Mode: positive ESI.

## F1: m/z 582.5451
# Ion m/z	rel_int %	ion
278.284	100	C19H36N+
266.284	23	C18H36N+
296.295	12	C19H38NO+
90.055	9	C3H8NO2+
316.259	8
Result: Ion formula C36H72NO4+; adduct and structure open. Likely class: Sphingolipids. Estimated probability 1.00. Eluted at 1471 s.

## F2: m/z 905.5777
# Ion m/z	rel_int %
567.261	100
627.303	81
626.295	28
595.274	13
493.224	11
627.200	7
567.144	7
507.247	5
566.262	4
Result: Unassigned. Eluted at 1478 s.

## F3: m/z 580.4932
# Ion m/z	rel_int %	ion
90.055	100	C3H8NO2+
121.101	12	C9H13+
135.117	12	C10H15+
340.282	12
280.267	9
95.086	9	C7H11+
83.086	9	C6H11+
81.070	9	C6H9+
149.133	7	C11H17+
97.101	6	C7H13+
137.134	6
233.228	5
109.102	5	C8H13+
107.086	5	C8H11+
232.146	5
178.840	4
Result: C35H66NO5+; most likely C35H65NO5 as [M+H]+. No structure assigned. Likely class: Carboxylic acids and derivatives. Estimated probability 0.96. Eluted at 1478 s.
Chance of each structure for C35H65NO5 [M+H]+: 0.46 COC(=O)CNC(=O)CC(CCCCCCCCCCCC(C)C)OC(=O)CCC=CCCCCCCCC(C)C; 0.54 none of these

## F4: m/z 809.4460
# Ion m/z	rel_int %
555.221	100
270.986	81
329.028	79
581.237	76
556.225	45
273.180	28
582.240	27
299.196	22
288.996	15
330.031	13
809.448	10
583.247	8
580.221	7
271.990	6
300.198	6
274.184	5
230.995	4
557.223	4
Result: No confident match or formula. Eluted at 1485 s.

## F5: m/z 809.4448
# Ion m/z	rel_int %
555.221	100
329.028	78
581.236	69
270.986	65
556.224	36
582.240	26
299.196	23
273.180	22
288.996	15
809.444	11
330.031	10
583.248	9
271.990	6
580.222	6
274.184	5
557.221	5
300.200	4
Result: No confident match or formula. Eluted at 1486 s.

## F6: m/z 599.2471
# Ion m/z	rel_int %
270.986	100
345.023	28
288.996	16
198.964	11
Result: No confident match or formula. Eluted at 1487 s.

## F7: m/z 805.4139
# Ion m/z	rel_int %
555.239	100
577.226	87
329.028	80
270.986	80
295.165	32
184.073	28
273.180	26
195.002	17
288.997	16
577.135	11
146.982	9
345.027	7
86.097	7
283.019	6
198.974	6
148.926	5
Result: No annotation. Eluted at 1487 s.

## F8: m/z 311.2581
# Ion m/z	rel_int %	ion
311.259	100	precursor
83.085	60	C6H11+
95.085	51	C7H11+
97.101	49	C7H13+
121.101	48	C9H13+ (C10H22O3 lost)
69.070	47	C5H9+
81.070	46	C6H9+
135.117	42	C10H15+ (C9H20O3 lost)
93.070	25	C7H9+
109.101	24	C8H13+
107.085	23	C8H11+
67.054	20	C5H7+
149.133	17	C11H17+ (C8H18O3 lost)
111.117	15	C8H15+
123.117	13	C9H15+ (C10H20O3 lost)
79.054	13	C6H7+
97.065	11	C6H9O+
55.054	10	C4H7+
Result: Ion formula C19H35O3+; adduct and structure open. Likely class: Glycerolipids. Estimated probability 1.00. Eluted at 1493 s.

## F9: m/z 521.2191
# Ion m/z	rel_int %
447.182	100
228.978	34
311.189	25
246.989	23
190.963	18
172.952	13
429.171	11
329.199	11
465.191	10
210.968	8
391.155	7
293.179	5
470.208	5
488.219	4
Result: Not annotated. Eluted at 1500 s.

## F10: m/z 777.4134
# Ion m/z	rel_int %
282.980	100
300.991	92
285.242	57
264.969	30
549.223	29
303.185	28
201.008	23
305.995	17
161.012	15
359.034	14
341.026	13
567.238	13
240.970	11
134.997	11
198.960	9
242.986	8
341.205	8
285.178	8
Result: No annotation. Eluted at 1501 s.

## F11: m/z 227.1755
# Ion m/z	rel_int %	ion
100.112	100	C6H14N+ (C6H9NO2 lost)
227.176	70	precursor
209.165	39	C12H21N2O+ (H2O lost)
114.091	4	C6H12NO+ (C6H11NO lost)
Result: Ion formula C12H23N2O2+; adduct and structure open. Estimated probability 1.00. Eluted at 1502 s.

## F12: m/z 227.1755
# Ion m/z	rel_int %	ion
100.112	100	C6H14N+ (C6H9NO2 lost)
227.175	68	precursor
209.165	38	C12H21N2O+ (H2O lost)
Result: Ion formula C12H23N2O2+; adduct and structure open. Estimated probability 1.00. Eluted at 1503 s.

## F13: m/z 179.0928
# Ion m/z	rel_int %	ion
137.082	100	C6H9N4+ (C2H2O lost)
95.060	11	C5H7N2+ (C3H4N2O lost)
133.101	10
161.097	6
107.085	4
Result: Ion formula C8H11N4O+; adduct and structure open. Estimated probability 1.00. Eluted at 1506 s.

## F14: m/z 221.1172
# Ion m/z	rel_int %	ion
221.117	100	precursor
161.096	38	C11H13O+ (C2H4O2 lost)
179.107	35	C11H15O2+ (C2H2O lost)
163.039	32	C9H7O3+ (C4H10 lost)
165.055	29	C9H9O3+ (C4H8 lost)
175.111	20	C12H15O+ (CH2O2 lost)
147.080	18	C10H11O+ (C3H6O2 lost)
203.106	18	C13H15O2+ (H2O lost)
147.116	18	C11H15+ (C2H2O3 lost)
206.108	17
161.059	15	C10H9O2+ (C3H8O lost)
133.064	13	C9H9O+ (C4H8O2 lost)
193.085	13
203.069	13
193.122	12	C12H17O2+ (CO lost)
149.023	11	C8H5O3+ (C5H12 lost)
189.090	11	C12H13O2+ (CH4O lost)
119.085	11	C9H11+ (C4H6O3 lost)
Result: Ion formula C13H17O3+; adduct and structure open. Estimated probability 1.00. Eluted at 1507 s.

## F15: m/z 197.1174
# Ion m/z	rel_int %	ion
179.107	100	C11H15O2+ (H2O lost)
197.117	90	precursor
135.117	56	C10H15+ (CH2O3 lost)
161.096	32	C11H13O+ (2 H2O lost)
133.101	31	C10H13+ (CH2O2 + H2O lost)
107.085	26	C8H11+ (C3H6O3 lost)
155.094	13
113.082	8
169.101	8
93.070	7	C7H9+ (C4H8O3 lost)
137.082	7
137.096	6	C9H13O+ (C2H4O2 lost)
151.112	6	C10H15O+ (CH2O2 lost)
137.060	5	C8H9O2+ (C3H8O lost)
Result: Putatively Loliolide (C11H16O3, [M+H]+): CC1(C)CC(O)CC2(C)OC(=O)C=C12. Belongs to Benzofurans. Eluted at 1514 s.

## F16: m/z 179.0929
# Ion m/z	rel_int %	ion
137.082	100	C6H9N4+ (C2H2O lost)
95.060	11	C5H7N2+ (C3H4N2O lost)
133.101	10
161.096	9
107.085	4
Result: Best ion formula, uncertain: C8H11N4O+. Estimated probability 0.82. Eluted at 1514 s.

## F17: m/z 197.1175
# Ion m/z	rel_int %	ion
179.107	100	C11H15O2+ (H2O lost)
197.117	80	precursor
135.117	56	C10H15+ (CH2O3 lost)
161.096	33	C11H13O+ (2 H2O lost)
133.101	30	C10H13+ (CH2O2 + H2O lost)
107.085	23	C8H11+ (C3H6O3 lost)
155.095	7
151.111	7	C10H15O+ (CH2O2 lost)
113.082	7
169.101	7
137.096	7	C9H13O+ (C2H4O2 lost)
93.070	6	C7H9+ (C4H8O3 lost)
137.060	5	C8H9O2+ (C3H8O lost)
138.066	5
119.086	4	C9H11+ (C2H6O3 lost)
121.065	4	C8H9O+ (C3H8O2 lost)
187.054	4
Result: C11H16O3, seen as [M+H]+. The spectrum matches Loliolide, CC1(C)CC(O)CC2(C)OC(=O)C=C12 (MSI level 2). Belongs to Benzofurans. Eluted at 1515 s.

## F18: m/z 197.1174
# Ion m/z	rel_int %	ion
179.107	100	C11H15O2+ (H2O lost)
197.118	79	precursor
135.117	45	C10H15+ (CH2O3 lost)
161.096	32	C11H13O+ (2 H2O lost)
133.101	28	C10H13+ (CH2O2 + H2O lost)
107.086	21	C8H11+ (C3H6O3 lost)
169.101	8
151.112	6	C10H15O+ (CH2O2 lost)
137.097	5	C9H13O+ (C2H4O2 lost)
155.086	5
93.070	4	C7H9+ (C4H8O3 lost)
121.065	4	C8H9O+ (C3H8O2 lost)
Result: C11H16O3, seen as [M+H]+. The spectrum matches Loliolide, CC1(C)CC(O)CC2(C)OC(=O)C=C12 (MSI level 2). Eluted at 1523 s.

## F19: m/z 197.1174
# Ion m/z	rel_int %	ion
179.107	100	C11H15O2+ (H2O lost)
197.118	87	precursor
135.117	52	C10H15+ (CH2O3 lost)
161.096	35	C11H13O+ (2 H2O lost)
107.086	26	C8H11+ (C3H6O3 lost)
133.101	26	C10H13+ (CH2O2 + H2O lost)
137.096	8	C9H13O+ (C2H4O2 lost)
151.112	7	C10H15O+ (CH2O2 lost)
169.102	7
93.070	6	C7H9+ (C4H8O3 lost)
182.109	5
187.055	5
121.065	5	C8H9O+ (C3H8O2 lost)
137.060	5	C8H9O2+ (C3H8O lost)
Result: Putatively Loliolide (C11H16O3, [M+H]+): CC1(C)CC(O)CC2(C)OC(=O)C=C12. Belongs to Organoheterocyclic compounds > Benzofurans. Eluted at 1524 s.

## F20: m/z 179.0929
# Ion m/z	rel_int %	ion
137.082	100	C6H9N4+ (C2H2O lost)
95.060	13	C5H7N2+ (C3H4N2O lost)
179.092	10	precursor
133.101	6
Result: Ion formula C8H11N4O+; adduct and structure open. Estimated probability 1.00. Eluted at 1526 s.

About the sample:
Source given for the study: environmental samples
Mass spectrometer: Q Exactive
Preparation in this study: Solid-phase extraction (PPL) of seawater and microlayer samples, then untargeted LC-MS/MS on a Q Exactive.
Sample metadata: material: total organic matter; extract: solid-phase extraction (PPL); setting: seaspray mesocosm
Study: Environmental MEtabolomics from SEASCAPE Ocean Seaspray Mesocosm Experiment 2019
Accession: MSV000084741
